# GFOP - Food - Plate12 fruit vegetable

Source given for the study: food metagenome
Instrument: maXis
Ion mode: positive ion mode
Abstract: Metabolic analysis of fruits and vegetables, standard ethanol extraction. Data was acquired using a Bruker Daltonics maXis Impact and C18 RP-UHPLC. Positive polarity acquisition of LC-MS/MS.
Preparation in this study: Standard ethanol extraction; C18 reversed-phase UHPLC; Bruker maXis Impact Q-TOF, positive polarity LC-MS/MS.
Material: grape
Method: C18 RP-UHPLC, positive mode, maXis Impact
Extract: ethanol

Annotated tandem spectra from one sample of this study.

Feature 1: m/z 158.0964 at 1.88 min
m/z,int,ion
91.0548,34,
115.0544,125,C9H7+ loss of C2H5N
116.0616,65,
117.0568,55,
118.0638,47,
130.0657,76,C9H8N+ loss of C2H4
142.0647,144,C10H8N+ loss of CH4
143.0734,999,C10H9N+•
144.0774,97,
156.0834,68,
158.0964,164,C11H12N+ precursor
Call: Ion formula C11H12N+; adduct and structure open. May be an in-source fragment.

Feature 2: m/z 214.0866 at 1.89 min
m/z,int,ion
115.0542,50,C9H7+ loss of C4H5NO2
130.0666,85,
141.0686,48,
142.0639,93,
143.0728,31,
144.0816,90,C10H10N+ loss of C3H2O2
145.0789,40,
154.0659,433,C11H8N+ loss of C2H4O2
155.0695,86,
167.0740,328,C12H9N+•
168.0804,999,C12H10N+ loss of CH2O2
169.0772,931,
170.0807,163,
172.0758,47,C11H10NO+ loss of C2H2O
196.0764,44,C13H10NO+ loss of H2O
Call: Ion formula C13H12NO2+; adduct and structure open. This ion alone may not settle the call.

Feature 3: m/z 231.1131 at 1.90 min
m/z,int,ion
118.0652,50,C8H8N+
130.0655,176,C9H8N+ indolylmethyl (quinolinium)
143.0733,435,C10H9N+•
144.0793,102,
146.0602,88,C9H8NO+ loss of C4H7NO
154.0652,116,C11H8N+ loss of C2H7NO2
156.0809,119,C11H10N+ loss of C2H5NO2
157.0884,120,C11H11N+•
158.0967,999,C11H12N+ loss of C2H3NO2
159.0999,95,
167.0736,40,
168.0809,297,C12H10N+ loss of CH5NO2
169.0866,57,
188.0707,42,C11H10NO2+ loss of C2H5N
214.0867,33,C13H12NO2+ loss of NH3
Call: Neutral formula C13H14N2O2 ([M+H]+); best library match Tetrahydroharman-3-carboxylic acid, SMILES CC1NC(C(=O)O)Cc2c1[nH]c1ccccc21.

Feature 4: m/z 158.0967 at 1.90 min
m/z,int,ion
115.0543,122,C9H7+ loss of C2H5N
116.0608,59,
117.0578,83,
128.0512,33,
130.0656,73,C9H8N+ loss of C2H4
142.0650,120,C10H8N+ loss of CH4
143.0731,999,C10H9N+•
144.0767,92,
156.0816,72,
158.0959,145,C11H12N+ precursor
Call: Ion formula C11H12N+; adduct and structure open. May be an in-source fragment.

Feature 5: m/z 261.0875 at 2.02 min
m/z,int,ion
89.0379,41,C7H5+
91.0554,84,C7H7+
115.0545,34,
117.0342,335,C8H5O+
120.0809,116,C8H10N+
134.0353,37,
142.0652,257,C10H8N+
143.0697,34,
145.0289,972,C9H5O2+
145.0756,82,C9H9N2+
149.0601,260,C9H9O2+
170.0604,999,C11H8NO+ loss of C2H5NO3
171.0624,105,
175.0867,51,C10H11N2O+ loss of C3H2O3
177.0547,843,C10H9O3+ loss of C3H4N2O
188.0716,371,C11H10NO2+ loss of C2H3NO2
189.0733,35,
Call: Likely formula C13H12N2O4 ([M+H]+, ion C13H13N2O4+).
Chance of each structure for C13H12N2O4 [M+H]+: 9% COc1cc(C=CC(=O)Nc2cnoc2)ccc1O (in silico) | 8% COc1cc(C=CC(=O)Nc2ccon2)ccc1O (in silico) | 83% not listed

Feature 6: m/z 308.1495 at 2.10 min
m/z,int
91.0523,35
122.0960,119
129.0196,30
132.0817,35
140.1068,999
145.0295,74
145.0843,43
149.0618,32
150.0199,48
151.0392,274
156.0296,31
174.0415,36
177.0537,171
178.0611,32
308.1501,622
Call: No annotation.

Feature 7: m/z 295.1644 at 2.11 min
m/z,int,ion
91.0553,80,C7H7+
119.0503,188,C8H7O+
120.0508,38,
136.0759,999,C8H10NO+
137.0786,103,
151.0381,54,
Call: Neutral formula C15H22N2O4 ([M+H]+); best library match H-Tyr-Leu-OH, SMILES CC(C)CC(NC(=O)C(N)Cc1ccc(O)cc1)C(=O)O. Alternative with the same formula: H-Tyr-Ile-OH (CCC(C)C(NC(=O)C(N)Cc1ccc(O)cc1)C(=O)O).

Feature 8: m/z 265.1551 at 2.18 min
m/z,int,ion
117.0339,206,C8H5O+
120.0815,203,
145.0287,859,C9H5O2+
146.0314,90,
149.0600,208,C9H9O2+
177.0546,999,C10H9O3+ feruloyl acylium
178.0582,85,
Call: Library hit: Feruloylputrescine; C14H20N2O3; [M+H]+; COc1cc(C=CC(=O)NCCCCN)ccc1O.

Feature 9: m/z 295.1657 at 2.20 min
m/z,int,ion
91.0550,116,C7H7+
119.0495,184,C8H7O+
136.0760,999,C8H10NO+
137.0798,87,
Call: C15H22N2O4, seen as [M+H]+. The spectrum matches H-Tyr-Leu-OH, CC(C)CC(NC(=O)C(N)Cc1ccc(O)cc1)C(=O)O (MSI level 2). Could also be H-Tyr-Ile-OH (CCC(C)C(NC(=O)C(N)Cc1ccc(O)cc1)C(=O)O).

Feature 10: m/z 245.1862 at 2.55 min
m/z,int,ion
69.0713,65,
84.0449,343,C4H6NO+
86.0971,999,C5H12N+
129.0666,50,C5H9N2O2+
130.0655,80,C9H8N+
132.1033,175,
155.0779,78,
170.0989,87,
Call: Likely formula C12H24N2O3 ([M+H]+, ion C12H25N2O3+).
Chance of each structure for C12H24N2O3 [M+H]+: 18% Leucylleucine, CC(C)CC(N)C(=O)NC(CC(C)C)C(=O)O | 6% H-Leu-Ile-OH, CCC(C)C(NC(=O)C(N)CC(C)C)C(=O)O | 4% Isoleucylisoleucine, CCC(C)C(N)C(=O)NC(C(=O)O)C(C)CC | 72% not listed

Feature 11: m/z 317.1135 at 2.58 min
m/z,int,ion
105.0335,56,C7H5O+
149.0603,224,C9H9O2+
182.1178,36,
195.0922,999,C13H11N2+
196.0950,128,
206.0850,212,C14H10N2+•
207.0909,81,
224.0960,192,
225.1020,48,
236.0922,67,C12H14NO4+ loss of C4H3NO
237.0996,34,
253.0997,45,
299.1038,326,C16H15N2O4+ loss of H2O
300.1056,46,
317.1127,97,C16H17N2O5+ precursor
Call: Likely formula C16H16N2O5 ([M+H]+, ion C16H17N2O5+).
Chance of each structure for C16H16N2O5 [M+H]+: 15% O=C(O)C(O)C(O)CC(O)c1nccc2c1[nH]c1ccccc12 (in silico) | 85% not listed

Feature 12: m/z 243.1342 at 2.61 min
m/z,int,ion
69.0707,32,
84.0448,999,C4H6NO+
86.0972,789,C5H12N+
128.0333,83,
129.0665,154,C5H9N2O2+
130.0650,67,C9H8N+
132.1014,148,C6H14NO2+
146.0593,36,
170.0963,30,
197.1295,202,C10H17N2O2+ loss of CH2O2
Call: Ion formula C11H19N2O4+; adduct and structure open.

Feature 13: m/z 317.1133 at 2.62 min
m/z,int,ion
149.0592,121,C9H9O2+
195.0919,999,C13H11N2+
196.0948,141,
206.0838,207,C14H10N2+•
207.0911,47,
223.0847,31,
224.0950,142,C14H12N2O+•
225.0988,56,
253.0977,38,
299.1028,288,C16H15N2O4+ loss of H2O
300.1055,33,
317.1125,58,C16H17N2O5+ precursor
Call: Likely formula C16H16N2O5 ([M+H]+, ion C16H17N2O5+).
Chance of each structure for C16H16N2O5 [M+H]+: 15% O=C(O)C(O)C(O)CC(O)c1nccc2c1[nH]c1ccccc12 (in silico) | 85% not listed

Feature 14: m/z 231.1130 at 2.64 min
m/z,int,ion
118.0657,56,C8H8N+
125.0713,33,
130.0648,188,C9H8N+ indolylmethyl (quinolinium)
143.0736,368,C10H9N+•
144.0800,95,
146.0599,93,C9H8NO+ loss of C4H7NO
154.0656,138,C11H8N+ loss of C2H7NO2
156.0801,94,C11H10N+ loss of C2H5NO2
157.0894,134,C11H11N+•
158.0968,999,C11H12N+ loss of C2H3NO2
159.0990,74,
167.0725,42,
168.0815,274,C12H10N+ loss of CH5NO2
169.0849,61,
172.0756,31,
181.0982,65,
188.0699,43,
214.0853,46,
Call: Tetrahydroharman-3-carboxylic acid, C13H14N2O2, [M+H]+, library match (level 2). SMILES CC1NC(C(=O)O)Cc2c1[nH]c1ccccc21

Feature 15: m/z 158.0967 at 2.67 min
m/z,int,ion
115.0548,122,C9H7+ loss of C2H5N
116.0602,89,
117.0579,107,C8H7N+•
118.0634,31,
130.0667,99,
142.0649,102,C10H8N+ loss of CH4
143.0733,999,C10H9N+•
144.0760,106,
156.0799,41,
158.0969,148,C11H12N+ precursor
Call: Ion formula C11H12N+; adduct and structure open. May be an in-source fragment.

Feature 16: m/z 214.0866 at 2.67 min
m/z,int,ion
128.0504,34,
130.0646,45,C9H8N+ loss of C4H4O2
141.0725,54,
144.0795,61,
154.0659,381,C11H8N+ loss of C2H4O2
155.0672,80,
167.0736,334,C12H9N+•
168.0811,999,C12H10N+ loss of CH2O2
169.0853,165,
172.0755,55,C11H10NO+ loss of C2H2O
196.0756,31,
Call: Likely formula C13H11NO2 ([M+H]+, ion C13H12NO2+).
Chance of each structure for C13H11NO2 [M+H]+: 7% 5-(1H-indol-3-yl)penta-2,4-dienoic acid, O=C(O)C=CC=Cc1c[nH]c2ccccc12 | 5% 2-(3H-pyrrolo[1,2-a]indol-3-yl)acetic acid, O=C(O)CC1C=Cn2c1cc1ccccc12 | 88% not listed

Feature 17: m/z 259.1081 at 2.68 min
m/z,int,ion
70.0658,62,C4H8N+
84.0443,173,C4H6NO+
86.0976,103,
95.0508,58,
97.0303,48,
103.0549,49,C8H7+
116.0699,207,C5H10NO2+
120.0576,66,
120.0812,999,C8H10N+
129.0674,65,
130.0671,147,
144.0809,49,C10H10N+
170.0597,118,C11H8NO+ loss of C3H7NO2
188.0726,58,
197.1295,76,
Call: Ion formula C14H15N2O3+; adduct and structure open.

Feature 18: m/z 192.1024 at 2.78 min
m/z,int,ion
106.0667,48,
107.0729,167,C7H9N+•
108.0809,186,C7H10N+ loss of C4H4O2
120.0819,30,C8H10N+ loss of C3H4O2
130.0649,346,C9H8N+ loss of C2H6O2
132.0787,49,
134.0602,223,C8H8NO+ loss of C3H6O
135.0460,28,
149.0840,359,C9H11NO+•
150.0908,495,C9H12NO+ loss of C2H2O
151.0936,22,
174.0930,59,
181.0736,33,
192.1020,999,C11H14NO2+ precursor
Call: Ion formula C11H14NO2+; adduct and structure open.

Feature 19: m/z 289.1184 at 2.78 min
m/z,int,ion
130.0644,75,C9H8N+
168.0812,166,C12H10N+
169.0810,54,
170.0967,999,C12H12N+
171.0982,136,
180.0812,219,C13H10N+
182.0965,80,C13H12N+
184.0763,54,C12H10NO+
188.0695,49,
197.0708,62,C12H9N2O+ loss of C3H8O3
198.0906,51,
208.0755,62,C14H10NO+ loss of CH7NO3
210.0922,115,C14H12NO+ loss of CH5NO3
216.1016,283,C13H14NO2+ loss of C2H3NO2
217.1046,51,
225.1008,50,
226.0870,93,C14H12NO2+ loss of CH5NO2
272.0959,82,
Call: Likely formula C15H16N2O4 ([M+H]+, ion C15H17N2O4+).
Chance of each structure for C15H16N2O4 [M+H]+: 49% O=C(O)CCC1NC(C(=O)O)Cc2c1[nH]c1ccccc21 | 9% O=C(O)CCC1(C(=O)O)NCCc2c1[nH]c1ccccc21 | 42% not listed

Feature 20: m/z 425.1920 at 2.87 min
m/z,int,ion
116.0720,388,
120.0809,177,C8H10N+
144.0794,86,
162.0902,85,
198.0918,157,C13H12NO+
210.0917,111,C14H12NO+
211.1425,112,
213.1243,872,C10H17N2O3+
246.1138,185,C14H16NO3+
263.1392,217,C14H19N2O3+
264.1230,999,C14H18NO4+
265.1276,210,
266.0774,88,
310.1773,142,C17H26O5+•
341.1499,651,C19H21N2O4+ loss of CH8O4
342.1522,92,
389.1705,664,C20H25N2O6+ loss of 2 H2O
407.1758,88,
Call: Likely formula C20H28N2O8 ([M+H]+, ion C20H29N2O8+).
Chance of each structure for C20H28N2O8 [M+H]+: 19% O=C(CNC(Cc1ccccc1)C(=O)N1CCCC1C(=O)O)C(O)C(O)C(O)CO (in silico) | 4% O=C(O)C1CCCN1C(=O)C(Cc1ccccc1)NCC1(O)OC(CO)C(O)C1O (in silico) | 77% not listed

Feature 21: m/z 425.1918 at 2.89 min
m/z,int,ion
70.0668,90,
116.0723,112,
120.0811,224,C8H10N+
198.0916,287,C13H12NO+
210.0919,83,C14H12NO+
213.1231,730,C10H17N2O3+
214.1233,99,C14H16NO+
228.1007,92,
246.1153,284,C17H14N2+•
263.1410,153,
264.1230,999,C14H18NO4+
265.1283,148,
341.1501,735,C19H21N2O4+ loss of CH8O4
342.1571,99,
371.1646,95,
389.1700,476,C20H25N2O6+ loss of 2 H2O
390.1708,131,
407.1797,92,
Call: Likely formula C20H28N2O8 ([M+H]+, ion C20H29N2O8+). Class: Carboxylic acids and derivatives.
Chance of each structure for C20H28N2O8 [M+H]+: 19% O=C(CNC(Cc1ccccc1)C(=O)N1CCCC1C(=O)O)C(O)C(O)C(O)CO (in silico) | 4% O=C(O)C1CCCN1C(=O)C(Cc1ccccc1)NCC1(O)OC(CO)C(O)C1O (in silico) | 77% not listed

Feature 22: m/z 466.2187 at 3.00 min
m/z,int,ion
150.0908,402,C9H12NO+
177.0538,188,C8H7N3O2+•
180.1010,143,
182.1192,240,
188.0691,354,
198.1113,180,
205.0970,198,C11H13N2O2+
213.1212,197,
216.1229,999,C10H18NO4+
217.1255,150,
304.1691,150,C21H22NO+
313.1193,101,
331.1264,105,C14H21NO8+•
336.1667,112,C14H26NO8+
382.1755,777,C21H24N3O4+ loss of CH8O4
383.1785,148,
430.2009,394,
448.2073,121,C22H30N3O7+ loss of H2O
Call: Likely formula C22H31N3O8 ([M+H]+, ion C22H32N3O8+).
Chance of each structure for C22H31N3O8 [M+H]+: 12% CC(C)C(NCC(=O)C(O)C(O)C(O)CO)C(=O)NC(Cc1c[nH]c2ccccc12)C(=O)O (in silico) | 7% CC(C)C(NCC1(O)OC(CO)C(O)C1O)C(=O)NC(Cc1c[nH]c2ccccc12)C(=O)O (in silico) | 81% not listed

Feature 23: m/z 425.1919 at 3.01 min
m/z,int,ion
116.0703,204,C5H10NO2+
120.0814,171,C8H10N+
132.0798,66,
187.1454,92,C9H19N2O2+
198.0917,162,C13H12NO+
213.1237,999,C10H17N2O3+
214.1256,99,
242.1023,72,C11H16NO5+
246.1130,105,C14H16NO3+
247.1198,122,C14H17NO3+•
263.1415,112,
264.1216,736,
265.1250,131,
341.1504,470,C19H21N2O4+ loss of CH8O4
342.1540,131,
389.1716,387,C20H25N2O6+ loss of 2 H2O
390.1747,118,
407.1813,96,C20H27N2O7+ loss of H2O
Call: Likely formula C20H28N2O8 ([M+H]+, ion C20H29N2O8+). Class: Carboxylic acids and derivatives.
Chance of each structure for C20H28N2O8 [M+H]+: 19% O=C(CNC(Cc1ccccc1)C(=O)N1CCCC1C(=O)O)C(O)C(O)C(O)CO (in silico) | 4% O=C(O)C1CCCN1C(=O)C(Cc1ccccc1)NCC1(O)OC(CO)C(O)C1O (in silico) | 77% not listed

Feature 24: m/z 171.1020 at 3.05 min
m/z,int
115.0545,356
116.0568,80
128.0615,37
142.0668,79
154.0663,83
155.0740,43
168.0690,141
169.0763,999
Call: Unknown.

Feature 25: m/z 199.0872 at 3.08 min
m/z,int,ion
153.0586,36,
154.0652,503,C11H8N+ loss of CH3NO
155.0631,111,
181.0764,999,C12H9N2+ loss of H2O
182.0792,96,
199.0889,40,C12H11N2O+ precursor
Call: Likely formula C12H10N2O ([M+H]+, ion C12H11N2O+).
Chance of each structure for C12H10N2O [M+H]+: 19% OCc1nccc2c1[nH]c1ccccc12 | 12% 9H-pyrido[3,4-b]indol-3-ylmethanol, OCc1cc2c(cn1)[nH]c1ccccc12 | 69% not listed

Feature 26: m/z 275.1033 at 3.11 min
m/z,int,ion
93.0705,50,C7H9+
118.0655,63,C8H8N+
129.0697,87,C10H9+
130.0656,102,C9H8N+
151.0396,93,C8H7O3+
156.0815,496,C11H10N+
157.0852,42,
159.0921,165,C10H11N2+
168.0812,154,C12H10N+
170.0604,39,
183.0916,53,C12H11N2+ loss of C2H4O4
184.0760,999,C12H10NO+ loss of C2H5NO3
185.0796,120,
194.0613,43,C13H8NO+ loss of CH7NO3
202.0865,504,C12H12NO2+ loss of C2H3NO2
203.0911,59,
212.0702,45,C13H10NO2+ loss of CH5NO2
240.0649,42,
Call: Ion C14H15N2O4+; neutral C14H14N2O4, RDBE 9; structure open.

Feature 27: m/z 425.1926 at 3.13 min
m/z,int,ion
116.0712,143,C5H10NO2+
120.0818,133,C8H10N+
132.0805,79,C9H10N+
162.0912,72,C10H12NO+
198.0913,146,C13H12NO+
213.1232,150,C10H17N2O3+
228.1028,89,C14H14NO2+
246.1124,163,C14H16NO3+
247.1205,82,
263.1395,158,C14H19N2O3+
264.1232,999,C14H18NO4+
265.1274,180,
282.1339,73,C14H20NO5+
341.1500,517,C19H21N2O4+ loss of CH8O4
342.1519,98,
389.1714,560,C20H25N2O6+ loss of 2 H2O
390.1744,146,
407.1810,143,C20H27N2O7+ loss of H2O
Call: Likely formula C20H28N2O8 ([M+H]+, ion C20H29N2O8+). Class: Carboxylic acids and derivatives.
Chance of each structure for C20H28N2O8 [M+H]+: 19% O=C(CNC(Cc1ccccc1)C(=O)N1CCCC1C(=O)O)C(O)C(O)C(O)CO (in silico) | 4% O=C(O)C1CCCN1C(=O)C(Cc1ccccc1)NCC1(O)OC(CO)C(O)C1O (in silico) | 77% not listed

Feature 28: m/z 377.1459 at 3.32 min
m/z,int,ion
137.0608,65,
172.0878,180,C10H10N3+
198.0660,38,C11H8N3O+
200.0819,60,C11H10N3O+
216.0770,116,
243.0884,999,C12H11N4O2+
244.0919,155,
359.1368,52,C17H19N4O5+ loss of H2O
377.1473,350,C17H21N4O6+ precursor
Call: C17H20N4O6, [M+H]+: Riboflavin or an isomer (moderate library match). Cc1cc2nc3c(=O)[nH]c(=O)nc-3n(CC(O)C(O)C(O)CO)c2cc1C

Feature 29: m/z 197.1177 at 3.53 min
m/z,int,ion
91.0544,329,C7H7+
93.0710,169,C7H9+
95.0496,99,C6H7O+
105.0466,117,
105.0702,553,C8H9+ loss of C3H8O3
107.0861,386,C8H11+ loss of C3H6O3
109.1026,101,
117.0710,74,C9H9+ loss of C2H8O3
118.0796,111,
119.0573,107,
119.0841,123,
131.0855,87,C10H11+ loss of CH6O3
133.1011,999,C10H13+ loss of CH2O2 + H2O
135.1179,115,C10H15+ loss of CH2O3
146.0733,105,C10H10O+•
151.1117,91,C10H15O+ loss of CH2O2
161.0975,203,
179.1069,227,C11H15O2+ loss of H2O
Call: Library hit: Loliolide; C11H16O3; [M+H]+; CC1(C)CC(O)CC2(C)OC(=O)C=C12.
